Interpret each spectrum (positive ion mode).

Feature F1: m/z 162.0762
97.029 1.00 C5H5O2+; 146.081 0.89; 162.076 0.86 precursor; 72.045 0.86 C3H6NO+; 85.029 0.85 C4H5O2+; 144.066 0.79 C6H10NO3+; 103.039 0.76 C4H7O3+; 60.081 0.71 C3H10N+; 84.045 0.55 C4H6NO+; 60.045 0.53 C2H6NO+
Annotation: Ion formula C6H12NO4+; adduct and structure open. tR 0.2 min.

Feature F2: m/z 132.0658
58.066 1.00 C3H8N+; 72.045 0.98 C3H6NO+; 59.073 0.87; 70.065 0.58 C4H8N+; 132.066 0.36 precursor; 85.028 0.35 C4H5O2+; 116.071 0.35; 60.081 0.30 C3H10N+; 114.055 0.25 C5H8NO2+; 114.091 0.22
Annotation: Ion formula C5H10NO3+; adduct and structure open. tR 0.2 min.

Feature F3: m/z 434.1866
183.087 1.00 C6H15O6+; 127.039 0.85 C6H7O3+; 69.034 0.68 C4H5O+; 129.055 0.63 C6H9O3+; 147.065 0.49 C6H11O4+; 165.076 0.48 C6H13O5+; 85.029 0.36 C4H5O2+; 111.044 0.34 C6H7O2+; 109.029 0.30 C6H5O2+; 81.034 0.30 C5H5O+
Annotation: Ion C15H32NO13+, likely [M+NH4]+ of C15H28O13; structure open. tR 0.3 min.

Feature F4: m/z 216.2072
128.107 1.00 C7H14NO+; 72.081 0.83 C4H10N+; 116.071 0.78; 216.207 0.52 precursor; 199.181 0.40 C11H23N2O+; 74.060 0.28 C3H8NO+; 145.134 0.17 C7H17N2O+; 70.065 0.16 C4H8N+; 84.081 0.09 C5H10N+; 199.108 0.07
Annotation: Ion C11H26N3O+, likely [M+H]+ of C11H25N3O; structure open. tR 0.3 min.

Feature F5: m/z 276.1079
138.055 1.00 C7H8NO2+; 230.139 0.30; 258.134 0.28; 126.055 0.24 C6H8NO2+; 144.066 0.21 C6H10NO3+; 86.097 0.20 C5H12N+; 168.066 0.15 C8H10NO3+; 132.102 0.12 C6H14NO2+; 88.039 0.11 C3H6NO2+; 186.076 0.10 C8H12NO4+
Annotation: Ion formula C11H18NO7+; adduct and structure open. tR 0.4 min.
Possible structures (probability): CC(O)=NC1C2OCC(O2)C(O)C1OC(C)C(=O)O as [M+H]+ (18%); N-Acetylmuramic Acid, CC(=O)NC1C(O)OC(CO)C(O)C1OC(C)C(=O)O as [M+H-H2O]+ (16%); not listed (66%)

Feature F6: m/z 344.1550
127.039 1.00 C6H7O3+; 129.103 0.64; 84.081 0.39; 129.055 0.30 C6H9O3+; 85.029 0.27 C4H5O2+; 109.029 0.24 C6H5O2+; 81.034 0.24 C5H5O+; 70.065 0.23; 152.057 0.21; 111.044 0.20 C6H7O2+
Annotation: Ion formula C12H26NO10+; adduct and structure open. tR 0.4 min.

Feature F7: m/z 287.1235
211.108 1.00 C10H15N2O3+; 269.113 0.70 C12H17N2O5+; 140.071 0.43 C7H10NO2+; 241.118 0.32 C11H17N2O4+; 197.092 0.18 C9H13N2O3+; 70.065 0.12 C4H8N+; 142.087 0.11 C7H12NO2+; 212.112 0.11; 183.113 0.09 C9H15N2O2+; 287.124 0.09 precursor
Annotation: Ion C12H19N2O6+, likely [M+H]+ of C12H18N2O6; structure open. tR 0.4 min.

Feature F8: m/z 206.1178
206.118 1.00 precursor; 106.065 0.36 C7H8N+; 101.060 0.19 C5H9O2+; 55.055 0.12 C4H7+; 120.081 0.10 C8H10N+; 81.034 0.10 C5H5O+; 100.076 0.08 C5H10NO+; 83.049 0.07 C5H7O+; 171.065 0.06; 111.044 0.04 C6H7O2+
Annotation: Ion formula C12H16NO2+; adduct and structure open. tR 0.6 min.

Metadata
Species: Homo sapiens
MS platform: Q Exactive
Study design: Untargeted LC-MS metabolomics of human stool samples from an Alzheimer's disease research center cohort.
Sample metadata: material: stool
Title: U19 Stanford ADRC Samples
